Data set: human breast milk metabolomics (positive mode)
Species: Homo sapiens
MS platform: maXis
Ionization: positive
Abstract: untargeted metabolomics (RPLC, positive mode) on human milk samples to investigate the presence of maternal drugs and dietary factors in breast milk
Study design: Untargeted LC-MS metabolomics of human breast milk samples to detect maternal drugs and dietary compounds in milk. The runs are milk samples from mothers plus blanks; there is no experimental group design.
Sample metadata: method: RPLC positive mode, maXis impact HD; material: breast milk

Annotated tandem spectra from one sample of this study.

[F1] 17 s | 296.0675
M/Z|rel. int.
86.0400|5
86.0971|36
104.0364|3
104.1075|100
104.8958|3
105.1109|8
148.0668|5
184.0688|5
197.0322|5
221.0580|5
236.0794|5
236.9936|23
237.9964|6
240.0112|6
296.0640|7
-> Best structure, with high confidence: Glycero-3-phosphocholine, C[N+](C)(C)CCOP(=O)([O-])OCC(O)CO (C8H20NO6P, [M+K]+).
Assigned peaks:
- 296.0640: C8H20KNO6P+ precursor
- 236.9936: C5H11KO6P+ (*CCOP(=O)([O-])OCC(O)CO)
- 221.0580: C8H14O5P+
- 104.1075: C5H14NO+ choline
- 86.0971: C5H12N+
Ranked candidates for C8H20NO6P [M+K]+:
- Glycero-3-phosphocholine, C[N+](C)(C)CCOP(=O)([O-])OCC(O)CO 93%
- something else 7%

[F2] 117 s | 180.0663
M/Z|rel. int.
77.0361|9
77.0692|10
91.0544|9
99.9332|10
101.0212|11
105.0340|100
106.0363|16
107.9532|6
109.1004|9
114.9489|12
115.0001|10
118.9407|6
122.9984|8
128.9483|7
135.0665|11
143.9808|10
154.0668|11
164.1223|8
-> The ion is C9H10NO3+. Likely class: Benzene and substituted derivatives.
Assigned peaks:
- 105.0340: C7H5O+
- 91.0544: C7H7+

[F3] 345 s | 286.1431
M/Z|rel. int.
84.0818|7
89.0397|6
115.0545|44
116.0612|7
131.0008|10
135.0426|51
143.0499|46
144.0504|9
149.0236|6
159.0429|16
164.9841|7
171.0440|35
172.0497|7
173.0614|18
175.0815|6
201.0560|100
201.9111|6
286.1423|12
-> The ion is C17H20NO3+.
Assigned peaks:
- 286.1423: C17H20NO3+ precursor
- 201.0560: C12H9O3+
- 173.0614: C11H9O2+
- 171.0440: C11H7O2+
- 159.0429: C10H7O2+
- 149.0236: C8H5O3+
- 143.0499: C10H7O+
- 115.0545: C9H7+
- 89.0397: C7H5+
- 84.0818: C5H10N+

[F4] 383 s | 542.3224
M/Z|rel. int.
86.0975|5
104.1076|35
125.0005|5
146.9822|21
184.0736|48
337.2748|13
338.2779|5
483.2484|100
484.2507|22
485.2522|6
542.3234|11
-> Likely formula C26H50NO7P ([M+Na]+, ion C26H50NNaO7P+).
Assigned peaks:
- 542.3234: C26H50NNaO7P+ precursor
- 483.2484: C23H41NaO7P+
- 146.9822: C2H5NaO4P+
- 104.1076: C5H14NO+
- 86.0975: C5H12N+

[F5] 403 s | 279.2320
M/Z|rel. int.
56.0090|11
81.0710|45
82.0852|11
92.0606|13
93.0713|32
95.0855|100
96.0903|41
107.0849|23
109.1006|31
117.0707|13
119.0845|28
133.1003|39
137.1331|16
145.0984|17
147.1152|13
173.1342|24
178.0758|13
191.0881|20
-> The ion is C18H31O2+.
Assigned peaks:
- 137.1331: C10H17+
- 133.1003: C10H13+
- 119.0845: C9H11+
- 117.0707: C9H9+
- 109.1006: C8H13+
- 107.0849: C8H11+
- 95.0855: C7H11+
- 93.0713: C7H9+
- 81.0710: C6H9+

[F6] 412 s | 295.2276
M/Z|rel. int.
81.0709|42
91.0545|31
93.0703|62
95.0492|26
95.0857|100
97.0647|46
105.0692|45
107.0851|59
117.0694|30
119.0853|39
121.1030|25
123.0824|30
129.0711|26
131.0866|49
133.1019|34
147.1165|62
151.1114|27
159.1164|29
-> The ion is C18H31O3+.
Assigned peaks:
- 159.1164: C12H15+
- 151.1114: C10H15O+
- 147.1165: C11H15+
- 133.1019: C10H13+
- 131.0866: C10H11+
- 129.0711: C10H9+
- 123.0824: C8H11O+
- 121.1030: C9H13+
- 119.0853: C9H11+
- 117.0694: C9H9+
- 107.0851: C8H11+
- 105.0692: C8H9+
- 97.0647: C6H9O+
- 95.0857: C7H11+
- 95.0492: C6H7O+
- 93.0703: C7H9+
- 91.0545: C7H7+
- 81.0709: C6H9+

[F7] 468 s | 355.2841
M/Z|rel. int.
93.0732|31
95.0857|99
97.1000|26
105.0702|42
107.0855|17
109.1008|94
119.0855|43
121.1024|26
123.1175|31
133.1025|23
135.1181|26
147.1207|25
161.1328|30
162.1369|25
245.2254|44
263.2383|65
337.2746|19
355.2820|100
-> Likely formula C21H38O4 ([M+H]+, ion C21H39O4+). Likely class: Fatty Acyls.
Assigned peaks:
- 355.2820: C21H39O4+ precursor
- 337.2746: C21H37O3+
- 263.2383: C18H31O+
- 245.2254: C18H29+
- 161.1328: C12H17+
- 135.1181: C10H15+
- 133.1025: C10H13+
- 123.1175: C9H15+
- 121.1024: C9H13+
- 119.0855: C9H11+
- 109.1008: C8H13+
- 107.0855: C8H11+
- 105.0702: C8H9+
- 97.1000: C7H13+
- 95.0857: C7H11+

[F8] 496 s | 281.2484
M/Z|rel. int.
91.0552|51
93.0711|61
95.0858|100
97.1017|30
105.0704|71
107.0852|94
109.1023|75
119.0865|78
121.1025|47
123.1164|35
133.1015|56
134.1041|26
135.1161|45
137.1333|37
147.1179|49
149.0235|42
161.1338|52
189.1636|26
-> Best ion formula, uncertain: C18H33O2+.
Assigned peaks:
- 147.1179: C11H15+
- 137.1333: C10H17+
- 135.1161: C10H15+
- 133.1015: C10H13+
- 123.1164: C9H15+
- 121.1025: C9H13+
- 119.0865: C9H11+
- 109.1023: C8H13+
- 107.0852: C8H11+
- 105.0704: C8H9+
- 97.1017: C7H13+
- 95.0858: C7H11+
- 93.0711: C7H9+
- 91.0552: C7H7+

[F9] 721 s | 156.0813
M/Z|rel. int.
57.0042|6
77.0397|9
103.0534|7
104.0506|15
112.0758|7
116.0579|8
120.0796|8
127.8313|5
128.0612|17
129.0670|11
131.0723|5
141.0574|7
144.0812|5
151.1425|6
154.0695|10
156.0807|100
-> Likely formula C11H9N ([M+H]+, ion C11H10N+).
Assigned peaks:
- 156.0807: C11H10N+ precursor
- 104.0506: C7H6N+
- 103.0534: C8H7+
- 77.0397: C6H5+
Ranked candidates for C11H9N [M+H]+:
- 4-phenylpyridine, c1ccc(-c2ccncc2)cc1 39%
- something else 61%
